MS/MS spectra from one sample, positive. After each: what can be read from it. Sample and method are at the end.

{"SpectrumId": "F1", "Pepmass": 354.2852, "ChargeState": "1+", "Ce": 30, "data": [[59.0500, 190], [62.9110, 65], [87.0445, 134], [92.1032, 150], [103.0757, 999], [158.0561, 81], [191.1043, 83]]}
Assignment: C17H40NO6+; most likely C17H36O6 as [M+NH4]+. No structure assigned. Likely class: Organooxygen compounds. Estimated probability 0.91. Observed at 297 s.
Assigned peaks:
m/z 59.0500 C3H7O+
m/z 87.0445 C4H7O2+
m/z 103.0757 C5H11O2+
Chance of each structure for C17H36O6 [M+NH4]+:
CCCCOCCOCCOCOCCOCCOCCCC, p=0.24
none of these, p=0.76

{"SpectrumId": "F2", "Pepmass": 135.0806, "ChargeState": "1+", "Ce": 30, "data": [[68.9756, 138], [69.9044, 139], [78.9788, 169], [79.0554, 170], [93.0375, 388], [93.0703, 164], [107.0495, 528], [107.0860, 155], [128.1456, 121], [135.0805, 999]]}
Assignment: The ion is C9H11O+. Estimated probability 0.95. Observed at 297 s.
Assigned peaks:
m/z 79.0554 C6H7+ loss of C3H4O
m/z 93.0703 C7H9+ loss of C2H2O
m/z 107.0495 C7H7O+ loss of C2H4
m/z 107.0860 C8H11+ loss of CO
m/z 135.0805 C9H11O+ precursor
Chance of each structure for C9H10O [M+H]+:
4-methylcyclohepta-1,3,6-triene-1-carbaldehyde, CC1=CC=C(C=O)C=CC1, p=0.08
6-methylcyclohepta-1,3,6-triene-1-carbaldehyde, CC1=CC(C=O)=CC=CC1, p=0.08
3-methyl-2-oxabicyclo[3.3.1]nona-1(8),5(9),6-triene, CC1Cc2cccc(c2)O1, p=0.05
none of these, p=0.79

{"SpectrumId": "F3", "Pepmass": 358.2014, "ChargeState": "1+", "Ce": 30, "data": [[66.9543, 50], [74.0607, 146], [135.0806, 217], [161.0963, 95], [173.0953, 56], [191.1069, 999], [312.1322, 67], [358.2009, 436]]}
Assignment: The ion is C21H28NO4+. Estimated probability 1.00. Observed at 298 s.
Assigned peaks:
m/z 135.0806 C9H11O+
m/z 161.0963 C11H13O+
m/z 191.1069 C12H15O2+
m/z 358.2009 C21H28NO4+ precursor

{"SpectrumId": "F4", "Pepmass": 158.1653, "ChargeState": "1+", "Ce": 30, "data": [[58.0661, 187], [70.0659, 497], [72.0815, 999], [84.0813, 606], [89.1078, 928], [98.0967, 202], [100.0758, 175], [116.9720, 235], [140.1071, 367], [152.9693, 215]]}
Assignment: C8H20N3+; most likely C8H19N3 as [M+H]+. No structure assigned. Estimated probability 0.90. Observed at 300 s.
Assigned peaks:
m/z 58.0661 C3H8N+
m/z 70.0659 C4H8N+ loss of C4H12N2
m/z 72.0815 C4H10N+ loss of C4H10N2
m/z 84.0813 C5H10N+ loss of C3H10N2
m/z 89.1078 C4H13N2+ loss of C4H7N
m/z 98.0967 C6H12N+ loss of C2H8N2
Chance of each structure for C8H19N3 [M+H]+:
N'-[3-(aziridin-1-yl)propyl]propane-1,3-diamine, NCCCNCCCN1CC1, p=0.20
NCC=CCNCCCCN (in silico), p=0.12
none of these, p=0.68

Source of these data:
Organism: Homo sapiens
Acquired on: Thermo Q Exactive Orbitrap
Material: cultured CD34+-derived reticulocytes
Extract: MeOH:MeCN:H2O (5:3:2)
Method: lipidomics, positive mode
Study: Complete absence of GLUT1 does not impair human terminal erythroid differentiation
